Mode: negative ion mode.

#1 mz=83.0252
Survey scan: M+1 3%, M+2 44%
40.019/6 <C2H2N- (HNCO lost)>;41.015/30;68.002/4 <C2N2O-•>;83.025/100 <C3H3N2O- (precursor)>
Call: Likely formula C3H4N2O ([M-H]-, ion C3H3N2O-). Estimated probability 0.96. Observed at 4.2 min. Collision energy 77.
Possible structures for C3H4N2O [M-H]- (probability): 43% N-cyanoacetamide, CC(=O)NC#N; 57% not listed

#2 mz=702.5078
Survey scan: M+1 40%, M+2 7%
78.959/17 <O3P->;140.012/8 <C2H7NO4P->;208.831/4;255.233/41 <C16H31O2->;267.196/4;267.233/100 <C17H31O2->
Call: Fragments are those of a phosphatidylethanolamine. Mass fits PE 16:0_17:1, C38H74NO8P, as [M-H]-. Double-bond positions are not determined. Observed at 4.1 min. Collision energy 77.

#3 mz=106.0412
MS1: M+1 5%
41.015/67;64.019/7 <C4H2N- (CH2N2 lost)>;65.015/12 <C3HN2- (C2H3N lost)>;106.041/100 <C5H4N3- (precursor)>
Call: Likely formula C5H5N3 ([M-H]-, ion C5H4N3-). Estimated probability 0.90. Observed at 4.1 min. Collision energy 77.
Possible structures for C5H5N3 [M-H]- (probability): 11% 5-ethynyl-1H-imidazol-2-amine, C#Cc1cnc(N)[nH]1; 4% CC(CC#N)=NC#N (in silico); 85% not listed

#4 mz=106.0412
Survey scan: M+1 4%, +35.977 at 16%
41.015/100;64.019/9 <C4H2N- (CH2N2 lost)>;65.015/14 <C3HN2- (C2H3N lost)>;106.041/88 <C5H4N3- (precursor)>
Call: Likely formula C5H5N3 ([M-H]-, ion C5H4N3-). Estimated probability 0.90. Observed at 4.2 min. Collision energy 77.
Possible structures for C5H5N3 [M-H]- (probability): 11% 5-ethynyl-1H-imidazol-2-amine, C#Cc1cnc(N)[nH]1; 4% CC(CC#N)=NC#N (in silico); 85% not listed

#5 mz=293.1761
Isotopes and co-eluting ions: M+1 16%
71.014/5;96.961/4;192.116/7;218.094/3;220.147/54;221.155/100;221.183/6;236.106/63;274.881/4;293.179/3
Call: Not annotated. Observed at 4.3 min. Collision energy 77.

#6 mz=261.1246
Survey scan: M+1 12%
69.054/15;91.056/38 <C7H7->;113.072/100 <C5H9N2O->;147.046/21 <C9H7O2->;261.125/55 <C14H17N2O3- (precursor)>
Call: Composition C14H17N2O3-; not identified further. Likely class: Carboxylic acids and derivatives. Estimated probability 1.00. Observed at 4.2 min. Collision energy 77.

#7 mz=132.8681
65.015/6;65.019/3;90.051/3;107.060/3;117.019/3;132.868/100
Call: Not annotated. Observed at 4.1 min. Collision energy 77.

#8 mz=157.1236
48.065/12;59.014/100 <C2H3O2- (C7H14 lost)>;111.840/13;113.957/11;114.915/13;123.833/12;157.123/58 <C9H17O2- (precursor)>
Call: Likely formula C9H18O2 ([M-H]-, ion C9H17O2-). Estimated probability 0.95. Observed at 4.2 min. Collision energy 77.
Possible structures for C9H18O2 [M-H]- (probability): 32% Heptyl acetate, CCCCCCCOC(C)=O; 68% not listed

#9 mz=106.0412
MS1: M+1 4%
41.015/54;64.019/10 <C4H2N- (CH2N2 lost)>;65.015/10 <C3HN2- (C2H3N lost)>;69.098/2;93.002/2;106.041/100 <C5H4N3- (precursor)>
Call: Composition C5H4N3-; not identified further. Estimated probability 1.00. Observed at 4.3 min. Collision energy 77.

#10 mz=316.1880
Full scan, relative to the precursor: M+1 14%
103.088/21 <C4H11N2O->;130.088/100 <C6H12NO2->;185.167/53;286.179/27;292.186/22;316.190/35 <C14H26N3O5- (precursor)>
Call: Likely formula C14H27N3O5 ([M-H]-, ion C14H26N3O5-). Likely class: Carboxylic acids and derivatives. Estimated probability 1.00. Observed at 4.2 min. Collision energy 77.
Possible structures for C14H27N3O5 [M-H]- (probability): 13% Ser-Val-Ile, CCC(C)C(NC(=O)C(NC(=O)C(N)CO)C(C)C)C(=O)O; 12% Ser-Val-Leu, CC(C)CC(NC(=O)C(NC(=O)C(N)CO)C(C)C)C(=O)O; 75% not listed

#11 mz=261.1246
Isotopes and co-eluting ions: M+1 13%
66.908/16;91.056/31 <C7H7->;100.953/17;113.072/100 <C5H9N2O->;147.046/43 <C9H7O2->;261.125/84 <C14H17N2O3- (precursor)>
Call: Composition C14H17N2O3-; not identified further. Likely class: Carboxylic acids and derivatives. Estimated probability 1.00. Observed at 4.3 min. Collision energy 77.

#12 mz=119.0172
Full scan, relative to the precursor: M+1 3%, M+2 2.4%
47.000/5;59.967/6;60.975/11 <CHOS- (C3H6O lost)>;76.970/63 <CHO2S- (C3H6 lost)>;101.007/11 <C4H5OS- (H2O lost)>;119.017/100 <C4H7O2S- (precursor)>
Call: Ion formula probably C4H7O2S-. Likely class: Sulfonyls. Estimated probability 0.51. Observed at 4.1 min. Collision energy 77.

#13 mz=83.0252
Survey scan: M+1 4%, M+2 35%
40.007/7;40.019/12 <C2H2N- (HNCO lost)>;41.015/50;41.999/11 <CNO- (C2H3N lost)>;68.002/5 <C2N2O-•>;69.997/4;83.025/100 <C3H3N2O- (precursor)>
Call: Composition C3H3N2O-; not identified further. Estimated probability 1.00. Observed at 4.3 min. Collision energy 77.

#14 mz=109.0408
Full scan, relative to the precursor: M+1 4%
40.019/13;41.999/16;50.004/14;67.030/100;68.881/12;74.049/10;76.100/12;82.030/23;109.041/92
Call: No annotation. Observed at 4.3 min. Collision energy 77.

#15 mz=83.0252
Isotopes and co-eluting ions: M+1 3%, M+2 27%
40.007/4;40.019/5 <C2H2N- (HNCO lost)>;41.015/29;41.999/10 <CNO- (C2H3N lost)>;68.002/4 <C2N2O-•>;83.025/100 <C3H3N2O- (precursor)>
Call: Likely formula C3H4N2O ([M-H]-, ion C3H3N2O-). Estimated probability 0.98. Observed at 4.1 min. Collision energy 77.
Possible structures for C3H4N2O [M-H]- (probability): 25% N-cyanoacetamide, CC(=O)NC#N; 75% not listed

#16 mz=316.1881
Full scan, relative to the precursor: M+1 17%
73.058/14;77.942/14;130.088/100 <C6H12NO2->;170.008/15;185.166/65 <C10H21N2O->;242.188/29 <C12H24N3O2- (C2H2O3 lost)>;260.306/12;286.178/39 <C13H24N3O4- (CH2O lost)>;316.190/48 <C14H26N3O5- (precursor)>
Call: Likely formula C14H27N3O5 ([M-H]-, ion C14H26N3O5-). Likely class: Carboxylic acids and derivatives. Estimated probability 0.97. Observed at 4.1 min. Collision energy 77.
Possible structures for C14H27N3O5 [M-H]- (probability): 11% Ser-Val-Ile, CCC(C)C(NC(=O)C(NC(=O)C(N)CO)C(C)C)C(=O)O; 7% Ser-Val-Leu, CC(C)CC(NC(=O)C(NC(=O)C(N)CO)C(C)C)C(=O)O; 82% not listed

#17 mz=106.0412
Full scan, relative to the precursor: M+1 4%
41.015/100;64.007/3;64.019/9 <C4H2N- (CH2N2 lost)>;65.015/13 <C3HN2- (C2H3N lost)>;106.041/67 <C5H4N3- (precursor)>
Call: Composition C5H4N3-; not identified further. Estimated probability 1.00. Observed at 4.2 min. Collision energy 77.

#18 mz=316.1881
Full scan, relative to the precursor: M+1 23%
51.045/10;96.987/10;130.088/100 <C6H12NO2->;185.167/45 <C10H21N2O->;199.977/11;242.188/26 <C12H24N3O2- (C2H2O3 lost)>;286.177/20 <C13H24N3O4- (CH2O lost)>;316.189/47 <C14H26N3O5- (precursor)>
Call: Likely formula C14H27N3O5 ([M-H]-, ion C14H26N3O5-). Likely class: Carboxylic acids and derivatives. Estimated probability 0.98. Observed at 4.1 min. Collision energy 77.
Possible structures for C14H27N3O5 [M-H]- (probability): 11% Ser-Val-Ile, CCC(C)C(NC(=O)C(NC(=O)C(N)CO)C(C)C)C(=O)O; 7% Ser-Val-Leu, CC(C)CC(NC(=O)C(NC(=O)C(N)CO)C(C)C)C(=O)O; 82% not listed

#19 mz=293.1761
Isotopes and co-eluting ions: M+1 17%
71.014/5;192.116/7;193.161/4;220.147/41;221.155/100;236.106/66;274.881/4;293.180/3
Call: Unassigned. Observed at 4.1 min. Collision energy 77.

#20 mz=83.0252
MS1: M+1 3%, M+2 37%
40.007/10;41.015/34;41.999/7 <CNO- (C2H3N lost)>;83.025/100 <C3H3N2O- (precursor)>
Call: Likely formula C3H4N2O ([M-H]-, ion C3H3N2O-). Estimated probability 0.96. Observed at 4.1 min. Collision energy 77.
Possible structures for C3H4N2O [M-H]- (probability): 24% N-cyanoacetamide, CC(=O)NC#N; 76% not listed

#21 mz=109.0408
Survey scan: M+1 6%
40.019/29 <C2H2N- (C3H3NO lost)>;41.999/47 <CNO- (C4H5N lost)>;50.004/41 <C3N- (C2H5NO lost)>;53.013/20;53.970/19;65.015/25 <C3HN2- (C2H4O lost)>;67.030/100 <C3H3N2- (C2H2O lost)>;109.041/78 <C5H5N2O- (precursor)>
Call: Likely formula C5H6N2O ([M-H]-, ion C5H5N2O-). Estimated probability 0.95. Observed at 4.2 min. Collision energy 77.
Possible structures for C5H6N2O [M-H]- (probability): 29% N-[(Z)-2-cyanoethenyl]acetamide, CC(=O)NC=CC#N; 8% N-(1-cyanoethenyl)acetamide, C=C(C#N)NC(C)=O; 63% not listed

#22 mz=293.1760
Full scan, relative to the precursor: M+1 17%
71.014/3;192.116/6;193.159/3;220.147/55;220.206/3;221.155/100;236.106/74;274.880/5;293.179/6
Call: No confident match or formula. Observed at 4.3 min. Collision energy 77.

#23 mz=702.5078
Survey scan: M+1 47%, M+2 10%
78.959/16 <O3P->;94.878/4;221.281/4;255.233/37 <C16H31O2->;267.233/100 <C17H31O2->
Call: Likely formula C38H74NO8P ([M-H]-, ion C38H73NO8P-). Likely class: Glycerophospholipids. Estimated probability 0.99. Observed at 4.2 min. Collision energy 77.

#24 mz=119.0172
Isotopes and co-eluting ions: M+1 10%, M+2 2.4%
59.967/7;60.975/13 <CHOS- (C3H6O lost)>;68.057/5;76.970/43 <CHO2S- (C3H6 lost)>;94.981/8;101.007/7 <C4H5OS- (H2O lost)>;119.017/100 <C4H7O2S- (precursor)>
Call: Ion formula probably C4H7O2S-. Likely class: Sulfonyls. Estimated probability 0.51. Observed at 4.1 min. Collision energy 77.

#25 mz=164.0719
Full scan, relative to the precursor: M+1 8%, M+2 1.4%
72.009/23 <C2H2NO2- (C7H8 lost)>;103.056/18 <C8H7- (CH3NO2 lost)>;147.045/100 <C9H7O2- (NH3 lost)>;148.923/11;151.040/12;164.072/43 <C9H10NO2- (precursor)>
Call: Likely formula C9H11NO2 ([M-H]-, ion C9H10NO2-). Estimated probability 0.92. Observed at 4.3 min. Collision energy 77.
Possible structures for C9H11NO2 [M-H]- (probability): 37% Phenylalanine, NC(Cc1ccccc1)C(=O)O; 63% not listed

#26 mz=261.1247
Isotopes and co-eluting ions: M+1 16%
91.056/38 <C7H7->;113.072/100 <C5H9N2O->;147.046/37 <C9H7O2->;160.144/14;261.124/87 <C14H17N2O3- (precursor)>
Call: Composition C14H17N2O3-; not identified further. Likely class: Carboxylic acids and derivatives. Estimated probability 1.00. Observed at 4.1 min. Collision energy 77.

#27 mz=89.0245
43.019/43 <C2H3O- (CH2O2 lost)>;46.066/19;51.929/16;89.025/100 <C3H5O3- (precursor)>
Call: Composition C3H5O3-; not identified further. Estimated probability 1.00. Observed at 4.2 min. Collision energy 77.

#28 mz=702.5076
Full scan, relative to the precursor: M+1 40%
78.959/14 <O3P->;140.012/7 <C2H7NO4P->;175.061/3;216.116/3;255.233/37 <C16H31O2->;267.233/100 <C17H31O2->;525.094/3;544.292/3
Call: PE 16:0_17:1, C38H74NO8P, [M-H]-; phosphatidylethanolamine by its class-specific fragments. Observed at 4.1 min. Collision energy 77.

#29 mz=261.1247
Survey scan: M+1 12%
71.000/20;91.056/43 <C7H7->;113.073/100 <C5H9N2O->;147.046/30 <C9H7O2->;233.231/20;261.125/85 <C14H17N2O3- (precursor)>
Call: Composition C14H17N2O3-; not identified further. Likely class: Carboxylic acids and derivatives. Estimated probability 1.00. Observed at 4.1 min. Collision energy 77.

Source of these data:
Species: Escherichia coli
Mass spectrometer: Thermo Orbitrap Exploris 240
Time: 4 h
Dose: 4x MIC
Material: bacterial cell pellet
Strain: clinical isolate
Project: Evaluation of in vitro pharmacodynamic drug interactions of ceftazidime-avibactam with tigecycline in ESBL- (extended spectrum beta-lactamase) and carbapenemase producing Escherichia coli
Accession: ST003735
